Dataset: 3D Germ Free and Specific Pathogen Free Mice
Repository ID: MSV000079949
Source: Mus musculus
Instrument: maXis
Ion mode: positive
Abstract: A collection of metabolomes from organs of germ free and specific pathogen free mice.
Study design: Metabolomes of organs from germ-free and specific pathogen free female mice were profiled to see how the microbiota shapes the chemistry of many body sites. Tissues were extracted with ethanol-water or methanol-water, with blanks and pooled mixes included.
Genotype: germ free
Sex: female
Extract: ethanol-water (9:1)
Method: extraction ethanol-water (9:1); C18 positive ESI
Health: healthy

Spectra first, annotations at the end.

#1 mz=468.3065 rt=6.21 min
ms2 = [(86.0994,9),(87.0928,8),(100.9905,11),(104.1078,14,"C5H14NO+"),(115.0793,10),(135.1131,8),(166.0589,8),(184.0730,100,"C5H15NO4P+"),(255.1240,8),(285.2397,8),(315.9216,8),(391.2254,8,"C19H36O6P+ (loss of C3H11NO)"),(452.2964,10),(468.3049,11,"C22H47NO7P+ (precursor)")]
#2 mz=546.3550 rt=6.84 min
ms2 = [(97.0163,18,"C4H3NO2+•"),(104.1083,26),(105.1182,14),(125.0066,13),(184.0733,100,"C5H15NO4P+"),(184.1047,16),(332.0759,13),(423.1780,13),(459.2479,20,"C23H40O7P+ (loss of C5H13N)"),(461.2852,18),(518.3077,14),(526.0891,12),(527.3436,14),(529.3536,19,"C28H52NO6P+•")]
#3 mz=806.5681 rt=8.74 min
ms2 = [(184.0731,100,"C5H15NO4P+"),(185.0805,12,"C9H13O4+"),(253.1088,13),(257.9834,10),(315.1943,11),(332.9783,11),(369.2917,9),(419.2896,9,"C22H44O5P+"),(420.3608,11),(465.2468,13),(491.3002,9),(671.4128,9),(785.1842,9),(806.5649,21,"C46H81NO8P+ (precursor)")]
#4 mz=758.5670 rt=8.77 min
ms2 = [(153.0110,6),(171.9433,6),(184.0746,100,"C12H10NO+"),(185.0703,11),(240.8484,6),(242.2856,6,"C16H36N+"),(283.2612,15),(284.2593,6,"C17H34NO2+"),(363.3078,6),(421.2871,6),(443.3315,6),(499.3281,7),(553.8438,6),(758.5662,7,"C42H81NO8P+ (precursor)")]

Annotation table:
1 (468.3065): lysophosphatidylcholine; LPC 14:0; C22H46NO7P; [M+H]+.
2 (546.3550): lysophosphatidylcholine; LPC 20:3; C28H52NO7P; [M+H]+. Double-bond position and branching are not determined.
3 (806.5681): [M+H]+ of PC 38:6, C46H80NO8P (rule-based lipid annotation).
4 (758.5670): Fragments are those of a phosphatidylcholine. Mass fits PC 34:2, C42H80NO8P, as [M+H]+. Only the total of carbons and double bonds is known.
